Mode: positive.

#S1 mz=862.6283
252.267 9 = C17H34N+; 264.268 100 = C18H34N+; 265.272 17; 282.277 15 = C18H36NO+; 283.282 6;
305.981 7; 441.300 6; 442.301 5; 502.503 10; 503.503 7;
520.510 62 = C34H66NO2+; 521.518 19; 844.615 11 = C46H86NO12+; 845.614 6
Result: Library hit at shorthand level: Hex2Cer 18:1;O2/16:0 | C46H87NO13 | [M+H]+. Double-bond positions are not determined. (dihexosylceramide). Retention 602 s.

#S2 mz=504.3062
95.087 6; 104.107 10 = C5H14NO+; 120.966 31; 164.007 29; 184.074 12 = C12H10NO+;
195.004 7; 285.277 8 = C18H37O2+; 341.305 100 = C21H41O3+; 342.306 24; 361.275 14;
363.286 6 = C21H40NaO3+; 461.264 39 = C21H43NaO7P+; 462.269 9; 504.307 9 = C23H48NNaO7P+ (precursor)
Result: Composition C23H48NNaO7P+; not identified further. Likely class: Glycerophospholipids. Retention 448 s.

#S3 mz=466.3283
98.984 5 = H4O4P+; 155.011 6; 218.153 3; 294.316 100 = C20H40N+; 295.317 21;
312.326 18 = C20H42NO+; 313.326 4; 392.287 4; 393.304 3; 448.311 6;
449.315 2; 466.325 10 = C23H49NO6P+ (precursor)
Result: Composition C23H49NO6P+; not identified further. Likely class: Glycerophospholipids. Retention 463 s.

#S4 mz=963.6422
155.011 3; 198.054 2; 216.063 6 = C5H15NO6P+; 310.311 5 = C20H40NO+; 341.304 100 = C21H41O3+;
342.309 23; 343.310 2; 421.271 10; 422.272 2; 464.313 20;
465.319 5; 482.324 99; 483.328 27; 484.331 4
Result: Composition C46H97N2O14P2+; not identified further. Likely class: Glycerophospholipids. Retention 456 s.

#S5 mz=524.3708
104.107 11 = C5H14NO+; 124.998 9; 184.073 100 = C5H15NO4P+; 185.074 6; 341.307 3;
506.362 4; 524.372 14 = C26H55NO7P+ (precursor)
Result: [M+H]+ of LPC 18:0, C26H54NO7P (rule-based lipid annotation). The spectrum gives chain length, not branching or attachment site. Retention 471 s.

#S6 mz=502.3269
86.098 5; 104.107 28 = C5H14NO+; 146.983 7 = C4H4O4P+; 184.072 2; 339.288 3;
361.271 5; 362.276 2; 365.305 8; 443.253 100 = C21H41NaO6P+; 444.256 24;
445.269 32 = C21H43NaO6P+; 446.275 3; 459.247 6; 502.329 11 = C24H50NNaO6P+ (precursor)
Result: C24H50NO6P, [M+Na]+: LPC O-16:1 or an isomer (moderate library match). Belongs to ether lysophosphatidylcholine. Retention 433 s.

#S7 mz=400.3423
85.029 100 = C4H5O2+; 144.101 21 = C7H14NO2+; 239.233 4; 341.210 4; 341.269 19 = C20H37O4+;
342.272 4; 400.344 96 = C23H46NO4+ (precursor)
Result: acylcarnitine; CAR 16:0; C23H45NO4; [M+H]+. Retention 444 s.

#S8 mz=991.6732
104.107 11 = C5H14NO+; 184.072 19 = C5H15NO4P+; 459.250 8; 478.333 5; 479.334 2;
496.340 100; 497.342 24; 498.348 5; 502.285 2; 518.321 18;
519.332 3; 524.273 3; 533.265 1; 991.673 12 = C48H101N2O14P2+ (precursor)
Result: Composition C48H101N2O14P2+; not identified further. Likely class: Glycerophospholipids. Retention 422 s.

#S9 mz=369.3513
95.086 34 = C7H11+; 105.069 29 = C8H9+; 109.101 25 = C8H13+; 119.085 24 = C9H11+; 121.100 24 = C9H13+;
123.117 19 = C9H15+; 133.101 34 = C10H13+; 135.116 28 = C10H15+; 147.117 100 = C11H15+; 149.133 22 = C11H17+;
161.132 61 = C12H17+; 175.148 35 = C13H19+; 215.177 19; 369.351 50 = C27H45+ (precursor)
Result: Composition C27H45+; not identified further. Likely class: Steroids and steroid derivatives. Retention 659 s.

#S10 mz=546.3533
86.097 9; 146.981 85 = C2H5NaO4P+; 164.993 6; 184.072 37; 285.277 4;
341.305 100 = C21H41O3+; 342.309 21; 343.316 4; 461.264 6; 485.265 4;
487.279 80 = C23H45NaO7P+; 488.280 22; 544.335 5; 546.352 35 = C26H54NNaO7P+ (precursor)
Result: C26H54NO7P, [M+Na]+: LPC 18:0 or an isomer (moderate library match). Branching and the place of the chain on the backbone are not determined. Compound class: lysophosphatidylcholine. Retention 451 s.

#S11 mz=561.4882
95.086 36 = C7H11+; 97.101 46 = C7H13+; 109.101 40 = C8H13+; 111.117 32 = C8H15+; 123.116 29 = C9H15+;
133.101 44 = C10H13+; 135.117 31 = C10H15+; 147.117 45 = C11H15+; 149.132 31 = C11H17+; 161.132 43 = C12H17+;
175.148 34 = C13H19+; 245.225 90 = C18H29+; 263.236 100 = C18H31O+; 561.489 77 = C36H65O4+ (precursor)
Result: Composition C36H65O4+; not identified further. Likely class: Fatty Acyls. Retention 513 s.

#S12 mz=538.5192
252.267 12 = C17H34N+; 253.273 2; 256.264 2; 264.268 100 = C18H34N+; 265.271 22;
266.276 2; 282.279 18 = C18H36NO+; 283.282 4; 490.495 1; 502.499 1;
520.507 4 = C34H66NO2+
Result: Fragments are those of a ceramide. Mass fits Cer 18:1;O2/16:0, C34H67NO3, as [M+H]+. Double-bond positions are not determined. Retention 678 s.

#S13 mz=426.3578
85.029 60 = C4H5O2+; 135.117 7 = C10H15+; 144.101 14 = C7H14NO2+; 149.132 6 = C11H17+; 367.286 20;
379.329 8; 424.360 5; 426.357 100 = C25H48NO4+ (precursor)
Result: Fragments are those of a acylcarnitine. Mass fits CAR 18:1, C25H47NO4, as [M+H]+. Retention 455 s.

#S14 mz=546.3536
86.097 4 = C5H12N+; 104.107 26 = C5H14NO+; 105.111 3; 146.981 19 = C2H5NaO4P+; 184.072 8;
341.304 16 = C21H41O3+; 342.310 4; 443.254 3; 487.279 100 = C23H45NaO7P+; 488.283 29;
489.289 4; 546.354 17 = C26H54NNaO7P+ (precursor)
Result: LPC 18:0, C26H54NO7P, [M+Na]+ (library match). Branching and the place of the chain on the backbone are not determined. Compound class: lysophosphatidylcholine. Retention 460 s.

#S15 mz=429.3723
137.096 9 = C9H13O+; 149.095 14 = C10H13O+; 158.963 7; 163.110 13; 165.090 100 = C10H13O2+;
166.093 5; 175.113 6; 177.091 14 = C11H13O2+; 177.126 4 = C12H17O+; 190.095 5;
191.107 20 = C12H15O2+; 205.122 16 = C13H17O2+; 219.134 7; 429.376 17 = C29H49O2+ (precursor)
Result: Composition C29H49O2+; not identified further. Retention 637 s.

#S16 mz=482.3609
86.097 11 = C5H12N+; 104.107 80 = C5H14NO+; 105.110 5; 124.999 31 = C2H6O4P+; 166.062 3 = C5H13NO3P+;
181.025 5; 184.073 100 = C5H15NO4P+; 185.076 5; 240.100 5; 339.290 7;
341.268 4; 464.349 2; 480.345 16; 482.361 75 = C24H53NO6P+ (precursor)
Result: Tentative: LPC O-16:0 (C24H52NO6P, [M+H]+). Belongs to ether lysophosphatidylcholine. Retention 430 s.

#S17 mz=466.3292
294.315 100 = C20H40N+; 295.322 17; 296.323 4; 312.325 12 = C20H42NO+; 313.326 4;
448.310 4; 466.326 10 = C23H49NO6P+ (precursor)
Result: C23H49NO6P+; most likely C23H48NO6P as [M+H]+. No structure assigned. Likely class: Glycerophospholipids. Retention 462 s.
Chance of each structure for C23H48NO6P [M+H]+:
  CCCCCCCCC=CCCCCCCCCNCCOP(=O)(O)OCC(O)CO (in silico), p=9%
  other, p=91%

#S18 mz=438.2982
84.081 1 = C5H10N+; 98.985 2; 155.010 5 = C3H8O5P+; 266.284 100 = C18H36N+; 267.287 19;
268.288 2; 284.294 18 = C18H38NO+; 285.298 4; 364.262 6 = C18H39NO4P+; 420.287 5 = C21H43NO5P+;
438.298 9 = C21H45NO6P+ (precursor)
Result: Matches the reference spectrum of LPE O-16:1: C21H44NO6P, ion [M+H]+. Double-bond position and branching are not determined. Compound class: ether lysophosphatidylethanolamine. Retention 430 s.

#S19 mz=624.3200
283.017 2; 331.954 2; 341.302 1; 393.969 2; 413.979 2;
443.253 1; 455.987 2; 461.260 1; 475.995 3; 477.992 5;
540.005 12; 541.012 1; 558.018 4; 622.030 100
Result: No confident match or formula. Retention 442 s.

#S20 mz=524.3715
86.097 5 = C5H12N+; 104.107 21 = C5H14NO+; 105.110 1; 125.000 7 = C2H6O4P+; 166.062 1;
184.073 100 = C5H15NO4P+; 185.076 7; 258.109 3; 341.305 5 = C21H41O3+; 342.309 1;
506.361 4 = C26H53NO6P+; 507.364 1; 524.371 18 = C26H55NO7P+ (precursor)
Result: Lipid: LPC 18:0 (C26H54NO7P, [M+H]+). The spectrum gives chain length, not branching or attachment site. Retention 460 s.

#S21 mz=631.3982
225.127 6 = C16H17O+; 273.182 8 = C16H26NaO2+; 283.173 5; 301.181 8; 303.231 7 = C20H31O2+;
323.160 6 = C19H24NaO3+; 351.156 100; 352.160 29; 369.167 21; 628.456 9;
629.378 19; 629.461 15; 631.395 43 = C38H56NaO6+ (precursor)
Result: C38H56NaO6+; most likely C38H56O6 as [M+Na]+. No structure assigned. Retention 607 s.

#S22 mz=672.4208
86.096 4 = C5H12N+; 146.980 17 = C2H5NaO4P+; 184.070 6; 357.107 5 = C14H23NaO7P+; 467.375 14;
468.376 3; 489.354 100; 490.359 36; 491.356 6; 613.346 84 = C30H55NaO9P+;
614.354 20; 615.356 5; 672.423 34 = C33H64NNaO9P+ (precursor)
Result: [M+Na]+ of PC 25:1;O, C33H64NO9P. Retention 482 s.

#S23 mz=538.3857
104.108 20 = C5H14NO+; 105.111 3; 125.000 6 = C2H6O4P+; 184.073 100 = C5H15NO4P+; 185.073 5;
258.108 4; 355.319 4; 520.375 5 = C27H55NO6P+; 536.404 4; 538.386 28 = C27H57NO7P+ (precursor)
Result: Lipid: LPC 19:0 (C27H56NO7P, [M+H]+). The spectrum gives chain length, not branching or attachment site. Retention 480 s.

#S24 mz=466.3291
84.082 2; 98.985 3; 142.027 1; 155.009 6 = C3H8O5P+; 294.315 100 = C20H40N+;
295.319 23; 296.321 3; 312.326 22 = C20H42NO+; 313.327 6; 392.293 7 = C20H43NO4P+;
393.295 3; 448.319 4 = C23H47NO5P+; 449.326 2; 466.329 10 = C23H49NO6P+ (precursor)
Result: Composition C23H49NO6P+; not identified further. Likely class: Glycerophospholipids. Retention 467 s.

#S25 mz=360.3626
91.054 50 = C7H7+; 92.056 5; 119.086 5 = C9H11+; 268.299 100 = C18H38N+; 269.302 13;
360.362 91 = C25H46N+ (precursor)
Result: Cetalkonium, CCCCCCCCCCCCCCCC[N+](C)(C)Cc1ccccc1 or a close isomer (C25H46N, [M]+). Likely class: Benzene and substituted derivatives. Retention 496 s.
Chance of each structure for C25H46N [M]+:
  Cetalkonium, CCCCCCCCCCCCCCCC[N+](C)(C)Cc1ccccc1, p=97%
  other, p=3%

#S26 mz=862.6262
252.260 5; 264.268 100 = C18H34N+; 265.271 23; 282.277 14; 305.979 7;
441.300 5; 502.497 19 = C34H64NO+; 504.505 5; 520.509 58 = C34H66NO2+; 521.514 25;
522.513 5; 682.565 10; 844.621 10; 845.624 8
Result: [M+H]+ of Hex2Cer 18:1;O2/16:0, C46H87NO13; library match, given at the level the spectrum supports. (dihexosylceramide). Retention 599 s.

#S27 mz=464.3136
95.085 2; 121.101 3; 155.008 6; 292.299 100 = C20H38N+; 293.305 23;
294.309 3; 310.309 22 = C20H40NO+; 311.314 9; 390.274 8 = C20H41NO4P+; 446.304 5 = C23H45NO5P+;
464.314 12 = C23H47NO6P+ (precursor)
Result: C23H47NO6P+; most likely C23H46NO6P as [M+H]+. No structure assigned. Likely class: Glycerophospholipids. Retention 440 s.
Chance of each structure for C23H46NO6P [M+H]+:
  CCCCCC=CCC=CCCCCCCCCNCCOP(=O)(O)OCC(O)CO (in silico), p=14%
  other, p=86%

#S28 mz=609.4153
200.951 5; 217.119 6; 219.103 5; 231.102 31 = C14H15O3+; 232.103 11;
241.122 12 = C16H17O2+; 259.134 11 = C16H19O3+; 267.172 5 = C19H23O+; 273.185 32 = C18H25O2+; 274.189 6;
283.169 35 = C19H23O2+; 284.167 5; 301.180 100 = C19H25O3+; 302.182 24
Result: Composition C38H57O6+; not identified further. This ion alone may not settle the call. Retention 609 s.

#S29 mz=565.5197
97.101 14 = C7H13+; 109.101 13 = C8H13+; 121.101 17 = C9H13+; 135.117 28 = C10H15+; 139.111 12 = C9H15O+;
149.131 22 = C11H17+; 153.127 14 = C10H17O+; 163.148 14 = C12H19+; 177.164 11 = C13H21+; 247.241 43 = C18H31+;
265.252 100 = C18H33O+; 266.256 21; 283.262 14 = C18H35O2+; 529.501 12
Result: Composition C36H69O4+; not identified further. Likely class: Fatty Acyls. Retention 539 s.

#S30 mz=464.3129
98.986 3; 142.024 2; 155.009 6 = C3H8O5P+; 292.299 100 = C20H38N+; 293.302 24;
294.302 2; 310.311 26 = C20H40NO+; 311.314 9; 327.290 4; 390.277 8 = C20H41NO4P+;
391.278 2; 446.305 6; 447.310 2; 464.315 15 = C23H47NO6P+ (precursor)
Result: C23H46NO6P, seen as [M+H]+: LPE O-18:2. Class: ether lysophosphatidylethanolamine. Retention 436 s.

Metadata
Source given for the study: food metagenome
Mass spectrometer: maXis
Preparation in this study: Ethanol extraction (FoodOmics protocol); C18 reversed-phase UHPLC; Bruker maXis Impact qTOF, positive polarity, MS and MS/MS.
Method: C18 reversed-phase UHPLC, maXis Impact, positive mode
Material: turkey
Extract: ethanol
Dataset: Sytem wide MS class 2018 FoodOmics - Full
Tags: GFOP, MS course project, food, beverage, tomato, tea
